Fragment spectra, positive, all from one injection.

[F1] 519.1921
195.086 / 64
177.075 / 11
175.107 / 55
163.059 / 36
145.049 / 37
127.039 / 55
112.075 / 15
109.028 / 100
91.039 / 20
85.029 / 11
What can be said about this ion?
Ion formula C19H35O16+; adduct and structure open. Likely class: Organooxygen compounds. Retention time: 16 s.
Fragment ions: 85.029 = C4H5O2+; 91.039 = C3H7O3+; 109.028 = C6H5O2+; 127.039 = C6H7O3+; 145.049 = C6H9O4+; 163.059 = C6H11O5+; 177.075 = C7H13O5+; 195.086 = C7H15O6+

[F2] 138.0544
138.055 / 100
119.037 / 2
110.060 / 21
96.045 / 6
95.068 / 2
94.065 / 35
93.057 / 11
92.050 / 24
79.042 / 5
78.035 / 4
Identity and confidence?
Ion formula C7H8NO2+; adduct and structure open. Likely class: Pyridines and derivatives. Retention time: 17 s.
Fragment ions: 78.035 = C5H4N+ (loss of C2H4O2); 79.042 = C5H5N+•; 92.050 = C6H6N+ (loss of CH2O2); 93.057 = C6H7N+•; 94.065 = C6H8N+ (loss of CO2); 110.060 = C6H8NO+ (loss of CO); 138.055 = C7H8NO2+ (precursor)

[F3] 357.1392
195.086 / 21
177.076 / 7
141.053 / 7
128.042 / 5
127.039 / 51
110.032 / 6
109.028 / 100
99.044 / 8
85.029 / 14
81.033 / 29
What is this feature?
Ion C13H25O11+, likely [M+H]+ of C13H24O11; structure open. Retention time: 18 s.
Chance of each structure for C13H24O11 [M+H]+: galactopinitol A, COC1C(O)C(O)C(O)C(OC2OC(CO)C(O)C(O)C2O)C1O: 0.06; 4-O-Methylgalactinol, COC1C(O)C(O)C(O)C(O)C1OC1OC(CO)C(O)C(O)C1O: 0.05; none of these: 0.89
Fragment ions: 81.033 = C5H5O+; 85.029 = C4H5O2+; 99.044 = C5H7O2+; 109.028 = C6H5O2+; 127.039 = C6H7O3+; 177.076 = C7H13O5+ (loss of C6H12O6); 195.086 = C7H15O6+ (loss of C6H10O5)

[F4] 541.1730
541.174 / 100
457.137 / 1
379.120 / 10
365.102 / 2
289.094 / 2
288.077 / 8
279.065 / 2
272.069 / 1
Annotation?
Ion C19H34NaO16+, likely [M+Na]+ of C19H34O16; structure open. Likely class: Organooxygen compounds. Another ion of the same compound would help confirm this. Retention time: 25 s.
Fragment ions: 279.065 = C17H11O4+; 288.077 = C19H12O3+•; 379.120 = C13H24NaO11+ (loss of C6H10O5); 541.174 = C19H34NaO16+ (precursor)

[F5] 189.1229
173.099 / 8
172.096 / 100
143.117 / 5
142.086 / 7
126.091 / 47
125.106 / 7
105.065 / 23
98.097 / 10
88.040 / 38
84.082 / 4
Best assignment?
Ion formula C8H17N2O3+; adduct and structure open. Likely class: Carboxylic acids and derivatives. Retention time: 28 s.
Fragment ions: 88.040 = C3H6NO2+ (loss of C5H11NO); 98.097 = C6H12N+ (loss of C2H5NO3); 105.065 = C3H9N2O2+ (loss of C5H8O); 126.091 = C7H12NO+ (loss of CH5NO2); 142.086 = C7H12NO2+ (loss of CH5NO); 143.117 = C7H15N2O+ (loss of CH2O2); 172.096 = C8H14NO3+ (loss of NH3)

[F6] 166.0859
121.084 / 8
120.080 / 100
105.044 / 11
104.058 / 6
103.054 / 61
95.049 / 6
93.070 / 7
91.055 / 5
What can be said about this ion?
Level 2: Phenylalanine | C9H11NO2 | [M+H]+ | NC(Cc1ccccc1)C(=O)O. (Organic acids and derivatives > Carboxylic acids and derivatives). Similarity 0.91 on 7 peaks. Retention time: 33 s.
Fragment ions: 91.055 = C7H7+ benzyl/tropylium; 93.070 = C7H9+ (*Cc1ccccc1); 95.049 = C6H7O+ (loss of C3H5NO); 103.054 = C8H7+ (loss of CH5NO2); 120.080 = C8H10N+ phenylalanine immonium

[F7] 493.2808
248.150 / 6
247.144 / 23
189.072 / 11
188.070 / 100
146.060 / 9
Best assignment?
Ion formula C28H37N4O4+; adduct and structure open. Retention time: 86 s.
Chance of each structure: Hypaphorine, C[N+](C)(C)C(Cc1c[nH]c2ccccc12)C(=O)O as [2M+H]+: 0.30; 3-(1H-indol-3-yl)-2-(propylamino)propanoic acid, CCCNC(Cc1c[nH]c2ccccc12)C(=O)O as [2M+H]+: 0.20; 3-(1H-indol-3-yl)-2-(propan-2-ylamino)propanoic acid, CC(C)NC(Cc1c[nH]c2ccccc12)C(=O)O as [2M+H]+: 0.08; 3-(1H-indol-3-yl)-3-(propan-2-ylamino)propanoic acid, CC(C)NC(CC(=O)O)c1c[nH]c2ccccc12 as [2M+H]+: 0.03; none of these: 0.39
Fragment ions: 146.060 = C9H8NO+; 188.070 = C11H10NO2+; 247.144 = C14H19N2O2+

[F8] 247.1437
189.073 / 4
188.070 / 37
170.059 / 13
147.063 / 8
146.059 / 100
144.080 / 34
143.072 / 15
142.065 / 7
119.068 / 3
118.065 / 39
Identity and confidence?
Ion formula C14H19N2O2+; adduct and structure open. Likely class: Carboxylic acids and derivatives. Retention time: 87 s.
Fragment ions: 118.065 = C8H8N+ (loss of C6H11NO2); 142.065 = C10H8N+ (loss of C4H11NO2); 143.072 = C10H9N+•; 144.080 = C10H10N+ (loss of C4H9NO2); 146.059 = C9H8NO+ (loss of C5H11NO); 170.059 = C11H8NO+ (loss of C3H11NO); 188.070 = C11H10NO2+ (loss of C3H9N)

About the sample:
Source given for the study: food metagenome
Acquired on: maXis
Preparation in this study: Standard ethanol extraction; C18 reversed-phase UHPLC; Bruker maXis Impact QTOF, positive polarity LC-MS/MS.
Method: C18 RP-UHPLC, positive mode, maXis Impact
Material: black lentil
Extract: ethanol
Study: GFOP - Food - Plate11 grain nut
Keywords: Global FoodOmics, GFOP, food, grain, nut, metabolome
